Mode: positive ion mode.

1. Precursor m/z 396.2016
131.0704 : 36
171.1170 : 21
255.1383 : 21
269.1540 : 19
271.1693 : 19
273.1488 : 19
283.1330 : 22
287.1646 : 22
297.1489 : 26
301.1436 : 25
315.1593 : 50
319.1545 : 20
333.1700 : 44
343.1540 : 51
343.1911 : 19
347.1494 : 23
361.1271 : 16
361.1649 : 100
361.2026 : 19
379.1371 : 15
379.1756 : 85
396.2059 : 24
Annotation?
Ion C20H30NO7+, likely [M+NH4]+ of C20H26O7; structure open. RT = 406 s.
Assigned peaks: 396.2059 precursor | 379.1756 C20H27O7+ | 361.1649 C20H25O6+ | 347.1494 C19H23O6+ | 343.1540 C20H23O5+ | 333.1700 C19H25O5+ | 319.1545 C18H23O5+ | 315.1593 C19H23O4+ | 301.1436 C18H21O4+ | 297.1489 C19H21O3+ | 287.1646 C18H23O3+ | 283.1330 C18H19O3+ | 273.1488 C17H21O3+ | 271.1693 C18H23O2+ | 269.1540 C18H21O2+ | 255.1383 C17H19O2+ | 171.1170 C13H15+ | 131.0704 C6H11O3+

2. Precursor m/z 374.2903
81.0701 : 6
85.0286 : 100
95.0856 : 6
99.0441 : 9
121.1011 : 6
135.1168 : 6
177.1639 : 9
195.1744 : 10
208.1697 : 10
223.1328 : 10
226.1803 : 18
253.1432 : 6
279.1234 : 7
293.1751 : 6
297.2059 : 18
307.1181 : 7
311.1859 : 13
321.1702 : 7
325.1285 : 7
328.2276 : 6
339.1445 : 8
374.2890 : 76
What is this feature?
acylcarnitine; CAR 13:0;O; C20H39NO5; [M+H]+. RT = 406 s.
Assigned peaks: 374.2890 precursor | 297.2059 C17H29O4+ | 226.1803 C13H24NO2+ | 195.1744 C13H23O+ | 177.1639 C13H21+ | 135.1168 C10H15+ | 121.1011 C9H13+ | 99.0441 C5H7O2+ | 95.0856 C7H11+ | 85.0286 C4H5O2+ | 81.0701 C6H9+

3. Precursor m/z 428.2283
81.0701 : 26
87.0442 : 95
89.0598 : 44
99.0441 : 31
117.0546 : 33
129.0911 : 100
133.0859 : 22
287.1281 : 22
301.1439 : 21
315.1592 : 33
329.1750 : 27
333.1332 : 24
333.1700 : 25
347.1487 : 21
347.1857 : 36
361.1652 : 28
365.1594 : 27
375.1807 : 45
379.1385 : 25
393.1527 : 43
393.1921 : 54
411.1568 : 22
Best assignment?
Ion C21H34NO8+, likely [M+NH4]+ of C21H30O8; structure open. RT = 409 s.
Assigned peaks: 393.1921 C21H29O7+ | 375.1807 C21H27O6+ | 365.1594 C19H25O7+ | 361.1652 C20H25O6+ | 347.1857 C20H27O5+ | 347.1487 C19H23O6+ | 333.1700 C19H25O5+ | 333.1332 C18H21O6+ | 329.1750 C20H25O4+ | 315.1592 C19H23O4+ | 301.1439 C18H21O4+ | 133.0859 C6H13O3+ | 129.0911 C7H13O2+ | 117.0546 C5H9O3+ | 99.0441 C5H7O2+ | 89.0598 C4H9O2+ | 87.0442 C4H7O2+ | 81.0701 C6H9+

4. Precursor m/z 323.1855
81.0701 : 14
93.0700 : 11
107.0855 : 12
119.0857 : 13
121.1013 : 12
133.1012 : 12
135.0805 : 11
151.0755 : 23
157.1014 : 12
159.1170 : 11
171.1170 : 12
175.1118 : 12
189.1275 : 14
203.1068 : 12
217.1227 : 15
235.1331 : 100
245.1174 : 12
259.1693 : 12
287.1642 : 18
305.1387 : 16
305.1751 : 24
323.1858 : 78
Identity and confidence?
Composition C18H27O5+; not identified further. RT = 406 s.
Assigned peaks: 323.1858 precursor | 305.1751 C18H25O4+ | 287.1642 C18H23O3+ | 259.1693 C17H23O2+ | 245.1174 C15H17O3+ | 235.1331 C14H19O3+ | 217.1227 C14H17O2+ | 203.1068 C13H15O2+ | 189.1275 C13H17O+ | 175.1118 C12H15O+ | 171.1170 C13H15+ | 159.1170 C12H15+ | 157.1014 C12H13+ | 151.0755 C9H11O2+ | 135.0805 C9H11O+ | 133.1012 C10H13+ | 121.1013 C9H13+ | 119.0857 C9H11+ | 107.0855 C8H11+ | 93.0700 C7H9+ | 81.0701 C6H9+

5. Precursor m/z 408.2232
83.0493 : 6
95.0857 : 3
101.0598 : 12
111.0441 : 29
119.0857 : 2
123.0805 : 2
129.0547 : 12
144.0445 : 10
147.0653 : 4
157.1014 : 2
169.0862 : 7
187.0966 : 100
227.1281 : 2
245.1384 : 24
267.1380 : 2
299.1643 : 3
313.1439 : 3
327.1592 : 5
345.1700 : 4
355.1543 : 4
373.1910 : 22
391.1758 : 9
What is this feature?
Ion C18H34NO9+, likely [M+NH4]+ of C18H30O9; structure open. Likely class: Carboxylic acids and derivatives. RT = 409 s.
Assigned peaks: 245.1384 C12H21O5+ | 187.0966 C9H15O4+ | 169.0862 C9H13O3+ | 129.0547 C6H9O3+ | 111.0441 C6H7O2+ | 101.0598 C5H9O2+ | 83.0493 C5H7O+
Structure candidates for C18H30O9 [M+NH4]+, most likely first: CC(COC(=O)CCCCC(=O)O)OCC(C)OC(=O)CCCCC(=O)O 0.19 | CC(COCC(C)OC(=O)CCCCC(=O)O)OC(=O)CCCCC(=O)O (in silico) 0.08 | other 0.73

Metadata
Source given for the study: environmental samples
MS platform: Q Exactive
Study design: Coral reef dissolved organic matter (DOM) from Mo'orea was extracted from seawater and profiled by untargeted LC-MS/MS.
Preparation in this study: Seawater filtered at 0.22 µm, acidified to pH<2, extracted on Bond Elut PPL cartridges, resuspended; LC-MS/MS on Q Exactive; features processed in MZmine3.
Method: Q Exactive LC-MS/MS, PPL extract
Material: seawater DOM (PPL extract)
Setting: coral reef, Mo'orea
Project: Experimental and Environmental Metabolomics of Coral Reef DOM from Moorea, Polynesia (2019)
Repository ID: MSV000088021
